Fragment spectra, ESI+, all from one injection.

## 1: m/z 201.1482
strong (>30%): 93.0703 [C7H9+] 95.0860 [C7H11+] 97.0652 [C6H9O+] 99.0808 [C6H11O+] 183.1377 [C11H19O2+ (loss of H2O)]
medium (5-30%): 81.0704 [C6H9+] 85.0654 [C5H9O+] 95.0496 [C6H7O+] 105.0702 [C8H9+ (loss of C3H12O3)] 107.0858 [C8H11+ (loss of C3H10O3)] 111.0806 [C7H11O+ (loss of C4H10O2)] 121.0650 [C8H9O+ (loss of C3H12O2)] 123.1169 [C9H15+ (loss of C2H6O3)] 137.1326 [C10H17+ (loss of CH2O2 + H2O)] 147.1169 [C11H15+ (loss of 3 H2O)] 153.1274 [C10H17O+ (loss of CH4O2)] 156.1382 165.1273 [C11H17O+ (loss of 2 H2O)]
ID: Likely formula C11H20O3 ([M+H]+, ion C11H21O3+). Observed at 1.9 min.

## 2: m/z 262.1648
strong (>30%): 81.0705 [C6H9+] 101.0601 [C5H9O2+] 116.0722 167.1066 [C10H15O2+ (loss of C2H9NO3)] 169.0860 [C9H13O3+ (loss of C3H11NO2)] 191.1065 [C12H15O2+ (loss of H9NO3)] 197.1173 [C11H17O3+ (loss of CH7NO2)] 209.1172 [C12H17O3+ (loss of 2 H2O + NH3)] 227.1312 245.1421
medium (5-30%): 99.0455 109.0663 109.1015 [C8H13+] 120.0824 123.0821 163.1119 [C11H15O+ (loss of CH9NO4)] 179.1093 216.1629
ID: Likely formula C12H20O5 ([M+NH4]+, ion C12H24NO5+). Observed at 2.0 min.

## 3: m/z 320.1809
strong (>30%): 89.0602 [C4H9O2+] 135.0652 [C5H11O4+] 186.1236 [C8H16N3O2+]
medium (5-30%): 117.0548 [C5H9O3+] 143.1178 [C7H15N2O+] 187.1270 259.1649 [C12H23N2O4+ (loss of CH3NO2)] 260.1681 285.1443 [C13H21N2O5+ (loss of H2O + NH3)] 320.1804 [precursor]
weak (<5%): 81.0705 98.0969 99.0443 111.0807 126.0915 [C7H12NO+] 215.1753 286.1477 302.1699
ID: Level 4: C13H25N3O6 | [M+H]+. Observed at 2.2 min.

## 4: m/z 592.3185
strong (>30%): 89.0602 [C4H9O2+] 117.0184 [C4H5O4+]
medium (5-30%): 87.0445 [C4H7O2+] 133.0859 177.1120 [C8H17O4+] 233.0420 249.0962 [C10H17O7+]
weak (<5%): 90.0634 118.0218 123.0444 [C7H7O2+] 137.0234 205.0474 205.0706 [C8H13O6+] 251.0886 287.0550 293.1231 301.1066 575.2880
ID: Likely formula C24H46O15 ([M+NH4]+, ion C24H50NO15+). Observed at 2.3 min.
Structure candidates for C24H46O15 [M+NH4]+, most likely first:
0.19 O=C(O)C(=O)OCCOCCOCCOCCOCCOCCOCCOCCOCCOCCOCCO (in silico)
0.04 OCCOCCOCCOCCOCCOCCOCCOCCOCCOCCOCCOC12OC1(O)O2
0.77 none of these

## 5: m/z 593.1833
strong (>30%): 593.1812 [precursor]
medium (5-30%): 87.0446 [C4H7O2+] 89.0602 [C4H9O2+] 117.0184 [C4H5O4+] 133.0860 189.0522 [C9H10NaO3+] 250.0807 [C11H15NaO5+•] 251.0884 [C11H16NaO5+] 365.0841 [C15H18NaO9+]
weak (<5%): 85.0295 123.0455 131.0717 167.0721 177.0696 [C14H9+] 177.1145 181.0515 233.0457 [C12H9O5+] 301.1109
ID: Likely formula C26H34O14 ([M+Na]+, ion C26H34NaO14+). Observed at 2.3 min.

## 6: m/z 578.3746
strong (>30%): 89.0602 [C4H9O2+] 133.0859
medium (5-30%): 87.0445 [C4H7O2+] 90.0634 131.0703 [C6H11O3+] 134.0892 137.0596 [C8H9O2+] 167.0701 [C9H11O3+] 177.1120 [C8H17O4+] 181.0496 [C9H9O4+]
weak (<5%): 103.0756 145.0855 147.1015 [C7H15O3+] 173.0596 175.0963 221.1381 387.1442 561.3475
ID: Likely formula C25H52O13 ([M+NH4]+, ion C25H56NO13+). Observed at 2.6 min.
Structure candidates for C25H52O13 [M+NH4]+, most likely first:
0.30 COCCOCCOCCOCCOCCOCCOCCOCCOCCOCCOCCOCCO
0.13 CC(O)COCCOCCOCCOCCOCCOCCOCCOCCOCCOCCOCCO
0.04 OCCCOCCOCCOCCOCCOCCOCCOCCOCCOCCOCCOCCO (in silico)
0.53 none of these

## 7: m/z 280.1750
strong (>30%): 125.0962 [C8H13O+] 189.1119 [C9H17O4+ (loss of C3H9NO2)] 227.1275 [C12H19O4+ (loss of 2 H2O + NH3)] 245.1379 [C12H21O5+ (loss of H2O + NH3)]
medium (5-30%): 81.0703 [C6H9+] 83.0860 [C6H11+] 89.0602 [C4H9O2+] 97.1016 [C7H13+] 99.0444 [C5H7O2+] 107.0858 [C8H11+] 126.0995 135.0804 [C9H11O+] 137.0597 [C8H9O2+] 153.0908 [C9H13O2+] 171.1014 [C9H15O3+] 190.1151 228.1309 246.1413
ID: Likely formula C12H22O6 ([M+NH4]+, ion C12H26NO6+). Observed at 2.7 min.

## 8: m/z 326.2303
strong (>30%): 133.0647 [C9H9O+] 137.0596 [C8H9O2+] 163.0752 [C10H11O2+]
medium (5-30%): 81.0704 [C6H9+] 95.0859 [C7H11+] 99.0444 [C5H7O2+] 107.0858 [C8H11+] 109.0650 [C7H9O+] 109.1013 [C8H13+] 117.0911 [C6H13O2+] 123.0805 [C8H11O+] 125.0961 [C8H13O+] 131.0491 [C9H7O+] 135.0803 [C9H11O+] 145.0646 [C10H9O+] 151.0752 [C9H11O2+] 295.1324 309.2290
ID: Composition C18H32NO4+; not identified further. Observed at 2.9 min.

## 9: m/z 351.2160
strong (>30%): 101.0601 [C5H9O2+] 333.2055 [C20H29O4+ (loss of H2O)] 351.2147 [precursor]
medium (5-30%): 89.0602 93.0703 [C7H9+] 99.0444 [C5H7O2+] 107.0857 [C8H11+] 109.0651 [C7H9O+] 111.0819 119.0870 121.1027 123.0805 [C8H11O+] 125.0977 149.0961 [C10H13O+] 165.0909 [C10H13O2+] 183.1018 [C10H15O3+] 209.1168 [C12H17O3+] 315.2005
ID: Composition C20H31O5+; not identified further. Observed at 3.8 min.

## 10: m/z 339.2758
strong (>30%): 143.1179 [C7H15N2O+] 339.2751 [precursor]
medium (5-30%): 81.0704 [C6H9+] 95.0860 [C7H11+] 137.0597 [C8H9O2+] 137.1325 [C10H17+] 144.1214 154.1590 [C10H20N+] 180.1381 [C11H18NO+] 197.1646 [C11H21N2O+] 322.2483 [C18H32N3O2+ (loss of NH3)]
weak (<5%): 99.0444 [C5H7O2+] 100.1125 [C6H14N+] 107.0858 [C8H11+] 109.0650 [C7H9O+] 123.0804 [C8H11O+] 153.0911 [C9H13O2+] 323.2533
ID: Likely formula C18H34N4O2 ([M+H]+, ion C18H35N4O2+). Observed at 3.8 min.
Structure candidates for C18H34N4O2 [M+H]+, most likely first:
0.20 CC1(C)CC(N=C=O)CC(C)(CNC(=O)NCCCCCCN)C1 (in silico)
0.80 none of these

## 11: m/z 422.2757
strong (>30%): 83.0861 [C6H11+] 89.0602 [C4H9O2+] 97.1016 [C7H13+] 125.0963 [C8H13O+] 189.1120 [C9H17O4+] 217.1434 [C11H21O4+] 227.1311 [C15H17NO+•] 245.1378 [C12H21O5+] 387.2381 [C20H35O7+ (loss of H2O + NH3)]
medium (5-30%): 81.0704 [C6H9+] 93.0703 [C7H9+] 95.0861 [C7H11+] 99.0456 107.0858 [C8H11+] 109.0653 [C7H9O+] 133.0876 369.2265 [C20H33O6+ (loss of 2 H2O + NH3)] 388.2407
ID: Composition C20H40NO8+; not identified further. Class: Fatty Acyls. Observed at 3.9 min.

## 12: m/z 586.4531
strong (>30%): 89.0602 [C4H9O2+] 117.0912 [C6H13O2+] 133.0859 175.1328 [C9H19O3+]
medium (5-30%): 83.0860 [C6H11+] 87.0445 [C4H7O2+] 88.0398 101.0964 [C6H13O+] 102.0680 107.0858 [C8H11+] 115.0757 [C6H11O2+] 123.0805 [C8H11O+] 125.0961 [C8H13O+] 131.0702 [C6H11O3+] 177.1121 [C8H17O4+] 189.1147 233.1745 [C12H25O4+] 447.3463
ID: Likely formula C29H60O10 ([M+NH4]+, ion C29H64NO10+). Observed at 4.2 min.

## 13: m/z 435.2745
strong (>30%): 435.2728 [precursor]
medium (5-30%): 89.0602 109.1015 [C8H13+] 125.0963 [C8H13O+] 133.0861 189.1122 [C9H17O4+] 227.1273 [C12H19O4+] 229.1435 [C12H21O4+] 245.1379 [C12H21O5+] 399.2379
weak (<5%): 81.0705 [C6H9+] 83.0862 [C6H11+] 87.0446 [C4H7O2+] 95.0860 [C7H11+] 97.1016 [C7H13+] 107.0858 [C8H11+] 119.0858 [C9H11+] 400.2420
ID: The ion is best explained as C25H39O6+. Observed at 4.2 min.

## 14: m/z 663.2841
strong (>30%): 155.0701 [C8H11O3+] 173.0808 [C8H13O4+] 345.1539 [C16H25O8+]
medium (5-30%): 89.0602 [C4H9O2+] 111.0443 [C6H7O2+] 174.0841 217.1069 [C10H17O5+] 346.1575 517.2277 [C24H37O12+]
weak (<5%): 83.0497 87.0446 101.0601 129.0547 133.0859 156.0735
ID: Composition C30H47O16+; not identified further. This ion alone may not settle the call. Observed at 4.3 min.

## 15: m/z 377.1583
strong (>30%): 83.0861 [C6H11+] 111.0443 [C6H7O2+] 149.0233 [C8H5O3+]
medium (5-30%): 79.0548 [C6H7+] 81.0704 [C6H9+] 83.0497 [C5H7O+] 93.0703 [C7H9+] 95.0860 [C7H11+] 101.0601 [C5H9O2+] 107.0858 [C8H11+] 109.1014 [C8H13+] 121.1028 123.0807 [C8H11O+] 125.0961 [C8H13O+] 129.0547 [C6H9O3+] 150.0266 167.0338 [C8H7O4+] 259.0598 [C14H11O5+]
ID: Composition C20H25O7+; not identified further. This ion alone may not settle the call. Observed at 4.4 min.

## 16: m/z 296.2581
strong (>30%): 81.0704 [C6H9+] 93.0703 [C7H9+] 95.0859 [C7H11+] 107.0858 [C8H11+] 109.1014 [C8H13+] 121.1012 [C9H13+] 133.0648 [C9H9O+] 135.1168 [C10H15+] 279.2362 296.2579 [precursor]
medium (5-30%): 79.0547 [C6H7+] 83.0860 [C6H11+] 97.1016 [C7H13+] 99.0818 119.0857 [C9H11+] 123.1169 [C9H15+] 133.1012 147.1167 [C11H15+]
ID: Composition C18H34NO2+; not identified further. Observed at 4.5 min.

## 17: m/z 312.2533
strong (>30%): 294.2424 [C18H32NO2+ (loss of H2O)] 312.2528 [precursor]
medium (5-30%): 81.0704 [C6H9+] 85.1016 [C6H13+] 93.0702 [C7H9+] 95.0859 [C7H11+] 107.0858 [C8H11+] 109.1015 [C8H13+] 113.0963 [C7H13O+] 121.1013 [C9H13+] 123.0806 [C8H11O+] 125.0961 [C8H13O+] 133.1011 135.1169 [C10H15+] 251.2001 [C16H27O2+ (loss of C2H7NO)] 277.2156 [C18H29O2+ (loss of H2O + NH3)] 295.2224 295.2460
ID: Composition C18H34NO3+; not identified further. Observed at 4.7 min.

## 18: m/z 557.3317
strong (>30%): 83.0861 [C6H11+] 89.0602 [C4H9O2+] 97.1016 [C7H13+] 107.0858 [C8H11+] 125.0962 [C8H13O+] 133.0859 189.1120 [C9H17O4+] 227.1274 [C12H19O4+] 369.2270 [C20H33O6+]
medium (5-30%): 81.0704 [C6H9+] 87.0446 [C4H7O2+] 95.0860 [C7H11+] 109.1014 [C8H13+] 117.0912 [C6H13O2+] 143.1067 [C8H15O2+] 153.0908 [C9H13O2+] 539.3206 [C29H47O9+ (loss of H2O)] 557.3298 [precursor]
ID: Composition C29H49O10+; not identified further. This ion alone may not settle the call. Observed at 4.8 min.

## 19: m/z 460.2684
strong (>30%): 119.0857 [C9H11+]
medium (5-30%): 107.0858 [C8H11+] 120.0890 135.0804 [C9H11O+]
weak (<5%): 81.0705 83.0497 83.0860 89.0602 95.0860 109.1013 111.0443 125.0962 129.0546 133.0860 136.0837 147.0652 281.1382 415.2109 [C23H28N4NaO2+ (loss of C2H7N)]
ID: C25H35N5NaO2+ fits the precursor and fragments; [M+Na]+ of C25H35N5O2. Structure not assigned. Observed at 4.9 min.

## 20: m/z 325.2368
strong (>30%): 81.0704 [C6H9+] 85.1017 [C6H13+] 93.0703 [C7H9+] 95.0859 [C7H11+] 107.0858 [C8H11+] 109.1014 [C8H13+] 113.0963 [C7H13O+] 121.1013 [C9H13+] 123.1169 [C9H15+] 125.0961 [C8H13O+] 141.1273 [C9H17O+] 155.1065 [C9H15O2+] 223.2054 [C15H27O+] 251.2003 [C16H27O2+ (loss of C3H6O2)]
medium (5-30%): 79.0548 [C6H7+] 83.0861 [C6H11+] 97.1016 [C7H13+] 135.1168 [C10H15+]
ID: Composition C19H33O4+; not identified further. Observed at 5.0 min.

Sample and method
Sample origin: Homo sapiens
Instrument: Q Exactive
Preparation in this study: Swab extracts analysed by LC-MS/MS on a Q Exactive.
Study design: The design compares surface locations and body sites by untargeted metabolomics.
Sample metadata: material: skin swab
Project: MS Human habitat Group 3
Repository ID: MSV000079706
